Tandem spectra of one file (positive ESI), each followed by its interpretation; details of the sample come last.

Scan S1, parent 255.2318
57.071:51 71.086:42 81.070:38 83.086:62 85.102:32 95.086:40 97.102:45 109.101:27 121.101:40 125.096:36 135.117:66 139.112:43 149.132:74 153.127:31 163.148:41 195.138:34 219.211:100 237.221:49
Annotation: The ion is C16H31O2+. Likely class: Fatty Acyls. (p = 1.00). Retention 17.5 min.
Fragment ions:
57.071 C4H9+
71.086 C5H11+
81.070 C6H9+
83.086 C6H11+
85.102 C6H13+
95.086 C7H11+
97.102 C7H13+
109.101 C8H13+
121.101 C9H13+
125.096 C8H13O+
135.117 C10H15+
139.112 C9H15O+
153.127 C10H17O+
219.211 C16H27+ loss of 2 H2O
237.221 C16H29O+ loss of H2O

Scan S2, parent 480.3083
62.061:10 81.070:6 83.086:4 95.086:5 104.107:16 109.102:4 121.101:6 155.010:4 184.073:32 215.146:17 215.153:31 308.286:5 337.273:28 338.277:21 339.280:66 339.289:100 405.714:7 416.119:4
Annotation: The ion is C23H47NO7P+. Likely class: Glycerophospholipids. (p = 1.00). Retention 17.5 min.
Fragment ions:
62.061 C2H8NO+
81.070 C6H9+
83.086 C6H11+
95.086 C7H11+
104.107 C5H14NO+
109.102 C8H13+
121.101 C9H13+
155.010 C3H8O5P+
184.073 C5H15NO4P+
337.273 C21H37O3+
339.289 C21H39O3+

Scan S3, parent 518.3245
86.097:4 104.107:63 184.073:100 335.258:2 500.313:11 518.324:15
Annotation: Level 3: LPC 18:3 | C26H48NO7P | [M+H]+. Retention 17.7 min.
Fragment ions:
86.097 C5H12N+
104.107 C5H14NO+
184.073 C5H15NO4P+
500.313 C26H47NO6P+ loss of H2O
518.324 precursor

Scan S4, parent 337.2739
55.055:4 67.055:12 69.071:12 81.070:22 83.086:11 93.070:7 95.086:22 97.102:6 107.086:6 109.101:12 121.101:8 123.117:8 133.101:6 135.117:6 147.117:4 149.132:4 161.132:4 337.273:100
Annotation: The ion is C21H37O3+. May be an in-source fragment. (p = 1.00) Possibly an in-source product of S2. Retention 17.5 min.
Fragment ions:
55.055 C4H7+
67.055 C5H7+
69.071 C5H9+
81.070 C6H9+
83.086 C6H11+
93.070 C7H9+
95.086 C7H11+
97.102 C7H13+
107.086 C8H11+
109.101 C8H13+
121.101 C9H13+
123.117 C9H15+
133.101 C10H13+
135.117 C10H15+
147.117 C11H15+
149.132 C11H17+
161.132 C12H17+
337.273 precursor

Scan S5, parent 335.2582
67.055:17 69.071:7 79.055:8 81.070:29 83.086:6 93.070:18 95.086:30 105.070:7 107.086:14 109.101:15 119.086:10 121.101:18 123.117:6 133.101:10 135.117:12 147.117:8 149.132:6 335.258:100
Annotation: The ion is C21H35O3+. May be an in-source fragment. (p = 1.00). Retention 17.6 min.
Fragment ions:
67.055 C5H7+
69.071 C5H9+
79.055 C6H7+
81.070 C6H9+
83.086 C6H11+
93.070 C7H9+
95.086 C7H11+
105.070 C8H9+
107.086 C8H11+
109.101 C8H13+
119.086 C9H11+
121.101 C9H13+
123.117 C9H15+
133.101 C10H13+
135.117 C10H15+
147.117 C11H15+
149.132 C11H17+
335.258 precursor

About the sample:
Organism: Euploea core
MS platform: Q Exactive
Study design: Untargeted metabolomics of a gut segment (midgut, MG1) from the butterfly Euploea core.
Data set: Euploeacore ECMG1gutsegment untargeted mzxml
MassIVE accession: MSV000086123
